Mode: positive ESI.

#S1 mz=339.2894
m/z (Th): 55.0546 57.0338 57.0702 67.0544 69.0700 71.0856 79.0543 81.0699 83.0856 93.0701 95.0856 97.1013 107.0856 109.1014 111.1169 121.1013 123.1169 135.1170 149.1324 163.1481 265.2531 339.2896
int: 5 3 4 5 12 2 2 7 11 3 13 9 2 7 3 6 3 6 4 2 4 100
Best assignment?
C21H39O3+; most likely C21H40O4 as [M+H-H2O]+. No structure assigned. Confidence 0.97. It comes off at 1489 s.
Assigned peaks: 55.0546 = C4H7+; 57.0338 = C3H5O+; 57.0702 = C4H9+; 67.0544 = C5H7+; 69.0700 = C5H9+; 71.0856 = C5H11+; 79.0543 = C6H7+; 81.0699 = C6H9+; 83.0856 = C6H11+; 93.0701 = C7H9+; 95.0856 = C7H11+; 97.1013 = C7H13+; 107.0856 = C8H11+; 109.1014 = C8H13+; 111.1169 = C8H15+; 121.1013 = C9H13+; 123.1169 = C9H15+; 135.1170 = C10H15+; 149.1324 = C11H17+; 163.1481 = C12H19+; 265.2531 = C18H33O+ loss of C3H6O2; 339.2896 = C21H39O3+ precursor

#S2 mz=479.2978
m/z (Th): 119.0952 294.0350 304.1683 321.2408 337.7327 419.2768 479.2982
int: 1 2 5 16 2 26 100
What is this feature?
C25H44NaO7+; most likely C25H44O7 as [M+Na]+. No structure assigned. Confidence 0.96. It comes off at 1481 s.
Assigned peaks: 321.2408 = C18H34NaO3+; 419.2768 = C23H40NaO5+ loss of C2H4O2; 479.2982 = C25H44NaO7+ precursor

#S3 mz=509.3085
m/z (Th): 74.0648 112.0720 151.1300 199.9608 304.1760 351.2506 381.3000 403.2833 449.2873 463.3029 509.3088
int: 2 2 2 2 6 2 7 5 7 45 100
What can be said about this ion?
C26H46NaO8+; most likely C26H46O8 as [M+Na]+. No structure assigned. Confidence 0.97. It comes off at 1534 s.
Assigned peaks: 351.2506 = C19H36NaO4+; 381.3000 = C23H41O4+; 403.2833 = C23H40NaO4+; 449.2873 = C24H42NaO6+ loss of C2H4O2; 463.3029 = C25H44NaO6+ loss of CH2O2; 509.3088 = C26H46NaO8+ precursor

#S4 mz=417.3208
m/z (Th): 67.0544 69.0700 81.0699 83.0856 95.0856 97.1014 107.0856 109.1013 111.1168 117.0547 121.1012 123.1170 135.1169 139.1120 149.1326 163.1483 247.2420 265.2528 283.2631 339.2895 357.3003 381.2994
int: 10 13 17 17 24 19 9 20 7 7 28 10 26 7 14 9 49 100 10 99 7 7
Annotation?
C23H45O6+; most likely C23H44O6 as [M+H]+. No structure assigned. Confidence 0.99. It comes off at 1423 s.
Assigned peaks: 67.0544 = C5H7+; 69.0700 = C5H9+; 81.0699 = C6H9+; 83.0856 = C6H11+; 95.0856 = C7H11+; 97.1014 = C7H13+; 107.0856 = C8H11+; 109.1013 = C8H13+; 111.1168 = C8H15+; 117.0547 = C5H9O3+; 121.1012 = C9H13+; 123.1170 = C9H15+; 135.1169 = C10H15+; 139.1120 = C9H15O+; 149.1326 = C11H17+; 163.1483 = C12H19+; 265.2528 = C18H33O+; 283.2631 = C18H35O2+; 339.2895 = C21H39O3+ loss of C2H6O3; 357.3003 = C21H41O4+ loss of C2H4O2; 381.2994 = C23H41O4+ loss of 2 H2O

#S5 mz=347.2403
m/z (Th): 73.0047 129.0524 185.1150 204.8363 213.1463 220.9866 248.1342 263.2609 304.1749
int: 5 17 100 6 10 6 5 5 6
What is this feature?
Composition C16H36NaO6+; not identified further. Confidence 0.95. It comes off at 1453 s.
Assigned peaks: 129.0524 = C4H10NaO3+; 185.1150 = C8H18NaO3+; 213.1463 = C10H22NaO3+

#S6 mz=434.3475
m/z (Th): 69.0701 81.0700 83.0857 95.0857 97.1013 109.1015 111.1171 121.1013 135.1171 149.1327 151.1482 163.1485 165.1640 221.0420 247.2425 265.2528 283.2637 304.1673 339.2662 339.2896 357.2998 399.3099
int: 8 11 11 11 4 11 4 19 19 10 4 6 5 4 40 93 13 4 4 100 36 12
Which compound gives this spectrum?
C23H48NO6+; most likely C23H44O6 as [M+NH4]+. No structure assigned. Confidence 0.98. It comes off at 1420 s.
Assigned peaks: 69.0701 = C5H9+; 81.0700 = C6H9+; 83.0857 = C6H11+; 95.0857 = C7H11+; 97.1013 = C7H13+; 109.1015 = C8H13+; 111.1171 = C8H15+; 121.1013 = C9H13+; 135.1171 = C10H15+; 149.1327 = C11H17+; 163.1485 = C12H19+; 165.1640 = C12H21+; 283.2637 = C18H35O2+; 339.2896 = C21H39O3+ loss of C2H9NO3; 357.2998 = C21H41O4+ loss of C2H7NO2; 399.3099 = C23H43O5+ loss of H2O + NH3

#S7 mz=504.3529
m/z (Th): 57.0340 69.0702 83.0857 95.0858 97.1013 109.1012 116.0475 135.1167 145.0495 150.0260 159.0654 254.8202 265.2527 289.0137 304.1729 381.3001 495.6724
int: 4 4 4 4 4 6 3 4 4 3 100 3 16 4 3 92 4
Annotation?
C26H50NO8+; most likely C26H46O8 as [M+NH4]+. No structure assigned. Confidence 0.91. It comes off at 1535 s.
Assigned peaks: 69.0702 = C5H9+; 83.0857 = C6H11+; 95.0858 = C7H11+; 97.1013 = C7H13+; 109.1012 = C8H13+; 135.1167 = C10H15+; 159.0654 = C7H11O4+; 265.2527 = C18H33O+; 381.3001 = C23H41O4+

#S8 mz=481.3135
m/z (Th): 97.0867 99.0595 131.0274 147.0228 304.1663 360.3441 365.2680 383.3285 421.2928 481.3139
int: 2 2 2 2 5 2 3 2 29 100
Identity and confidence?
C25H46NaO7+; most likely C25H46O7 as [M+Na]+. No structure assigned. This ion alone may not settle the call. Confidence 0.93. It comes off at 1545 s.
Assigned peaks: 365.2680 = C22H37O4+; 421.2928 = C23H42NaO5+ loss of C2H4O2; 481.3139 = C25H46NaO7+ precursor

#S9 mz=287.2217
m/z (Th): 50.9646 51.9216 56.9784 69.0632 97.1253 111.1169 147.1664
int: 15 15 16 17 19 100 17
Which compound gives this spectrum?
C16H31O4+; most likely C16H30O4 as [M+H]+. No structure assigned. Confidence 0.96. It comes off at 1438 s.
Assigned peaks: 111.1169 = C8H15+
Structure candidates for C16H30O4 [M+H]+, most likely first: 2,2,4-Trimethyl-1,3-pentadienol diisobutyrate, CC(C)C(=O)OCC(C)(C)C(OC(=O)C(C)C)C(C)C 0.35; not listed 0.65

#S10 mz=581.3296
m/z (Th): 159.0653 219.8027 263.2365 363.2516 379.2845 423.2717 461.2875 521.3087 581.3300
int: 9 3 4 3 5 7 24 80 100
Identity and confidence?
C29H50NaO10+; most likely C29H50O10 as [M+Na]+. No structure assigned. Confidence 0.99. It comes off at 1501 s.
Assigned peaks: 159.0653 = C7H11O4+; 263.2365 = C18H31O+; 363.2516 = C20H36NaO4+; 379.2845 = C23H39O4+; 423.2717 = C22H40NaO6+; 461.2875 = C25H42NaO6+; 521.3087 = C27H46NaO8+ loss of C2H4O2; 581.3300 = C29H50NaO10+ precursor

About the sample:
Instrument: Q Exactive HF
Run details: method: positive mode LC-MS/MS, Q Exactive HF; run type: blank
Dataset: DOM Interlab-LCMS 2021 - Lab24
Tags: InterLab Study, DOM
Repository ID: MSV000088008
